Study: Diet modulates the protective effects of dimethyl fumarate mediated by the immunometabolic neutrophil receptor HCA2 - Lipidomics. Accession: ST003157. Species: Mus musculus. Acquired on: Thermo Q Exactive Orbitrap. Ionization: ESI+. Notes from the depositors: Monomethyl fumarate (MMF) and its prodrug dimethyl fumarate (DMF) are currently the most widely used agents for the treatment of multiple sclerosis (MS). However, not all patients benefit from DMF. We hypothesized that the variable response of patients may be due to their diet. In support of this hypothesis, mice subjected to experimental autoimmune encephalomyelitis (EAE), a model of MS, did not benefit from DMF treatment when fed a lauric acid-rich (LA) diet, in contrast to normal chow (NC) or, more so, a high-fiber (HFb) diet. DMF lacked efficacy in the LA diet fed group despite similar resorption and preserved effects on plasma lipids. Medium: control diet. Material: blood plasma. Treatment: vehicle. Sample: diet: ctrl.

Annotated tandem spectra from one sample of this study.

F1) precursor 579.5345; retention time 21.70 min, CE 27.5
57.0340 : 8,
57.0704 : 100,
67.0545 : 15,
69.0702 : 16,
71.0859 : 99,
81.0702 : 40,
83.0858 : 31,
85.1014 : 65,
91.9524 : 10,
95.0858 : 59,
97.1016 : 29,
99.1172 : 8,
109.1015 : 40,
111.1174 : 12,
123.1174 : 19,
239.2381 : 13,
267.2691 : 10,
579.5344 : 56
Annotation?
Ion formula C37H71O4+; adduct and structure open. Class: Glycerolipids.
Peak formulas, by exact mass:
  57.0340 = C3H5O+
  57.0704 = C4H9+
  67.0545 = C5H7+
  69.0702 = C5H9+
  71.0859 = C5H11+
  81.0702 = C6H9+
  83.0858 = C6H11+
  85.1014 = C6H13+
  95.0858 = C7H11+
  97.1016 = C7H13+
  99.1172 = C7H15+
  109.1015 = C8H13+
  111.1174 = C8H15+
  123.1174 = C9H15+
  239.2381 = C16H31O+
  267.2691 = C18H35O+
  579.5344 = precursor

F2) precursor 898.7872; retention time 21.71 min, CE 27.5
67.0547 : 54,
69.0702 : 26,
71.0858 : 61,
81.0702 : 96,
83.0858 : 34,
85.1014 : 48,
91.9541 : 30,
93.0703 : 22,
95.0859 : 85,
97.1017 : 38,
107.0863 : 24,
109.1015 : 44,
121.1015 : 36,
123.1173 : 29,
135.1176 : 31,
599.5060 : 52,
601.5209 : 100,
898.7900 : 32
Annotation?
triacylglycerol; TG 54:5; C57H100O6; [M+NH4]+.
Peak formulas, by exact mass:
  67.0547 = C5H7+
  69.0702 = C5H9+
  71.0858 = C5H11+
  81.0702 = C6H9+
  83.0858 = C6H11+
  85.1014 = C6H13+
  93.0703 = C7H9+
  95.0859 = C7H11+
  97.1017 = C7H13+
  107.0863 = C8H11+
  109.1015 = C8H13+
  121.1015 = C9H13+
  123.1173 = C9H15+
  135.1176 = C10H15+
  599.5060 = C39H67O4+
  601.5209 = C39H69O4+
  898.7900 = precursor

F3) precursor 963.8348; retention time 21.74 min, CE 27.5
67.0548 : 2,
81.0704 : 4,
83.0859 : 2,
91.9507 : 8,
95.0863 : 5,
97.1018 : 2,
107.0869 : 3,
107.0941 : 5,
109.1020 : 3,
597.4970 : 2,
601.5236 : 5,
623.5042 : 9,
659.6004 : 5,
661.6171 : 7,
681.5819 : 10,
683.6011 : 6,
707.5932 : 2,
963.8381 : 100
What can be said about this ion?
C61H112NaO6+; most likely C61H112O6 as [M+Na]+. No structure assigned. Class: Glycerolipids.
Peak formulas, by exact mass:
  67.0548 = C5H7+
  81.0704 = C6H9+
  83.0859 = C6H11+
  95.0863 = C7H11+
  97.1018 = C7H13+
  107.0869 = C8H11+
  109.1020 = C8H13+
  623.5042 = C39H68NaO4+
  707.5932 = C45H80NaO4+
  963.8381 = precursor

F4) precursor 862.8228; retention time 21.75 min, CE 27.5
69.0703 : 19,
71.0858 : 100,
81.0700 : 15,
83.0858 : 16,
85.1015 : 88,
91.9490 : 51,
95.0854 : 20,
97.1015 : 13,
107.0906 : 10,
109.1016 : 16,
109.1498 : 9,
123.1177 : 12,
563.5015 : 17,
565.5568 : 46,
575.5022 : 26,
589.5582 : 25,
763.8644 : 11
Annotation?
Tentative composition C55H108NO5+.
Peak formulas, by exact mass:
  69.0703 = C5H9+
  71.0858 = C5H11+
  81.0700 = C6H9+
  83.0858 = C6H11+
  85.1015 = C6H13+
  95.0854 = C7H11+
  97.1015 = C7H13+
  109.1016 = C8H13+
  123.1177 = C9H15+
  563.5015 = C36H67O4+
  565.5568 = C37H73O3+
  589.5582 = C39H73O3+

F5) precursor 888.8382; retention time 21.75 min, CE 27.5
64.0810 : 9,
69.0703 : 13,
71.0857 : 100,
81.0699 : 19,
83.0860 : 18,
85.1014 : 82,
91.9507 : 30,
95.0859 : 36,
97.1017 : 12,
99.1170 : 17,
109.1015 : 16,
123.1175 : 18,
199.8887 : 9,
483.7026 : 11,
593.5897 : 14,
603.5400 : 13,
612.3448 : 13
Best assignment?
Tentative composition C57H110NO5+.
Peak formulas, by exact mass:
  69.0703 = C5H9+
  71.0857 = C5H11+
  81.0699 = C6H9+
  83.0860 = C6H11+
  85.1014 = C6H13+
  95.0859 = C7H11+
  97.1017 = C7H13+
  99.1170 = C7H15+
  109.1015 = C8H13+
  123.1175 = C9H15+
  593.5897 = C39H77O3+
  603.5400 = C39H71O4+

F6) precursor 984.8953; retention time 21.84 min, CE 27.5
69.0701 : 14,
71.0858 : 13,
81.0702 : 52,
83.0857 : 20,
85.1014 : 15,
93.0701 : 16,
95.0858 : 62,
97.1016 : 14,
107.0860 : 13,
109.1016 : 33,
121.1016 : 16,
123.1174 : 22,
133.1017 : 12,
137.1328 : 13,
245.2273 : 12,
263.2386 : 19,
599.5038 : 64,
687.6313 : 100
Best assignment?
[M+NH4]+ of TG 60:4, C63H114O6 (rule-based lipid annotation).
Peak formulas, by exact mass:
  69.0701 = C5H9+
  71.0858 = C5H11+
  81.0702 = C6H9+
  83.0857 = C6H11+
  85.1014 = C6H13+
  93.0701 = C7H9+
  95.0858 = C7H11+
  97.1016 = C7H13+
  107.0860 = C8H11+
  109.1016 = C8H13+
  121.1016 = C9H13+
  123.1174 = C9H15+
  133.1017 = C10H13+
  137.1328 = C10H17+
  245.2273 = C18H29+
  263.2386 = C18H31O+
  599.5038 = C39H67O4+
  687.6313 = C45H83O4+

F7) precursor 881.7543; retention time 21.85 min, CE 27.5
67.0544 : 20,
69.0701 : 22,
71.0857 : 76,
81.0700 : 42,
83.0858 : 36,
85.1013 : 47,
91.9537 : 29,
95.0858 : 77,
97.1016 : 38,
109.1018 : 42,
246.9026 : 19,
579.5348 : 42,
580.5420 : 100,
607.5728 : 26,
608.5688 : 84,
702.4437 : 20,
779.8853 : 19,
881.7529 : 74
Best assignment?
Tentative composition C55H102NaO6+.
Peak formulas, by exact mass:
  67.0544 = C5H7+
  69.0701 = C5H9+
  71.0857 = C5H11+
  81.0700 = C6H9+
  83.0858 = C6H11+
  85.1013 = C6H13+
  95.0858 = C7H11+
  97.1016 = C7H13+
  109.1018 = C8H13+
  607.5728 = C39H75O4+
  881.7529 = precursor

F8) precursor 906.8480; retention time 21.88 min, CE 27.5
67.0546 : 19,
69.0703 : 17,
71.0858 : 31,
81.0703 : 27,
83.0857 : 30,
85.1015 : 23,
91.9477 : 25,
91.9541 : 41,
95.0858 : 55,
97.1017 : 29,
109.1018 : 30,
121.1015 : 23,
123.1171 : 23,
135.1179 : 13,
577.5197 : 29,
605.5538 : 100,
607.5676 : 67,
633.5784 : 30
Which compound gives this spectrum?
Level 3: TG 54:1 | C57H108O6 | [M+NH4]+.
Peak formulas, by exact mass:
  67.0546 = C5H7+
  69.0703 = C5H9+
  71.0858 = C5H11+
  81.0703 = C6H9+
  83.0857 = C6H11+
  85.1015 = C6H13+
  95.0858 = C7H11+
  97.1017 = C7H13+
  109.1018 = C8H13+
  121.1015 = C9H13+
  123.1171 = C9H15+
  135.1179 = C10H15+
  577.5197 = C37H69O4+
  605.5538 = C39H73O4+
  607.5676 = C39H75O4+
  633.5784 = C41H77O4+
